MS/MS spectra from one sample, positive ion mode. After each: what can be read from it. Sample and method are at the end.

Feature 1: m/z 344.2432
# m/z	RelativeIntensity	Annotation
59.0496	37	C3H7O+
67.0546	28	C5H7+
71.0858	25	C5H11+
79.0544	30	C6H7+
81.0700	45	C6H9+
83.0857	25	C6H11+
89.0598	24
93.0698	57	C7H9+
95.0855	66	C7H11+
97.0647	33	C6H9O+
97.1011	27	C7H13+
99.0441	24	C5H7O2+
99.0804	35	C6H11O+
105.0335	74	C7H5O+
107.0855	52	C8H11+
109.0648	24	C7H9O+
109.1012	43	C8H13+
111.0805	27	C7H11O+
119.0855	30	C9H11+
121.0647	46	C8H9O+
121.1010	34	C9H13+
123.0804	40	C8H11O+
125.0960	51	C8H13O+
133.1010	27	C10H13+
137.0959	26	C9H13O+
139.0753	47	C8H11O2+
147.1168	27	C11H15+
149.0598	62	C9H9O2+
149.0961	30	C10H13O+
163.0753	100	C10H11O2+
167.1067	35	C10H15O2+
179.0703	71	C10H11O3+
189.1121	38	C9H17O4+
273.1850	26	C18H25O2+
291.1949	96	C18H27O3+
309.2067	60	C18H29O4+
Call: Ion C18H34NO5+, likely [M+NH4]+ of C18H30O5; structure open. Retention time: 192 s.

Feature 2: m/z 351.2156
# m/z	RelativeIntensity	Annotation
67.0545	3	C5H7+
69.0702	3	C5H9+
71.0495	4	C4H7O+
71.0858	3	C5H11+
81.0699	5	C6H9+
83.0492	2	C5H7O+
91.0542	3	C7H7+
93.0698	5	C7H9+
95.0491	3	C6H7O+
95.0854	7	C7H11+
99.0440	8	C5H7O2+
99.0803	3	C6H11O+
107.0855	6	C8H11+
109.0648	5	C7H9O+
109.1012	4	C8H13+
111.0806	3	C7H11O+
119.0855	4	C9H11+
121.1011	4	C9H13+
123.0803	4	C8H11O+
125.0594	3	C7H9O2+
125.0961	3	C8H13O+
131.0855	3	C10H11+
133.1011	4	C10H13+
135.0802	3	C9H11O+
137.0958	3	C9H13O+
145.1010	3	C11H13+
147.1170	3	C11H15+
149.0594	4	C9H9O2+
149.0961	4	C10H13O+
151.1115	3	C10H15O+
157.1012	3	C12H13+
165.0911	4	C10H13O2+
183.1019	5	C10H15O3+
315.1933	3
333.2042	5	C20H29O4+
351.2144	100	C20H31O5+ (precursor)
Call: The ion is C20H31O5+. Retention time: 194 s.

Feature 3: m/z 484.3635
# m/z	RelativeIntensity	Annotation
81.0701	5	C6H9+
93.0699	4	C7H9+
95.0855	9	C7H11+
99.0441	3
105.0698	4
107.0855	6	C8H11+
109.1012	4	C8H13+
119.0854	4
121.1012	5	C9H13+
131.0854	3
133.1012	5	C10H13+
135.1167	3
145.1012	8	C11H13+
147.1169	5	C11H15+
157.0859	4	C8H13O3+
159.1167	10	C12H15+
161.1324	4	C12H17+
171.1164	3
173.1322	4
185.1323	3
187.1485	3
199.1482	4	C15H19+
201.1637	3
213.1637	9	C16H21+
215.1796	4
227.1796	7	C17H23+
241.1952	5	C18H25+
253.1951	8	C19H25+
255.2107	4	C19H27+
285.1846	5
395.2950	8	C27H39O2+
396.2976	3
413.3051	100	C27H41O3+
414.3085	32
431.3156	35	C27H43O4+
432.3188	12
Call: Ion C27H50NO6+, likely [M+NH4]+ of C27H46O6; structure open. Retention time: 201 s.
Possible structures for C27H46O6 [M+NH4]+ (probability): CC(CCC(O)C(C)C(=O)O)C1CCC2C3C(O)CC4CC(O)CCC4(C)C3CC(O)C12C (0.13) | CC(CCCC(C)(O)C(=O)O)C1CCC2C3C(O)CC4CC(O)CCC4(C)C3CC(O)C12C (0.11) | CC(CCC(O)C(C)C(=O)O)C1C(O)CC2C3C(O)CC4CC(O)CCC4(C)C3CCC21C (0.03) | something else (0.73)

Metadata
Organism or sample type: Homo sapiens
MS platform: Q Exactive
Material: oral cavity swab
Time: day 3
Method: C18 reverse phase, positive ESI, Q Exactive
Extract: ethanol-water (9:1)
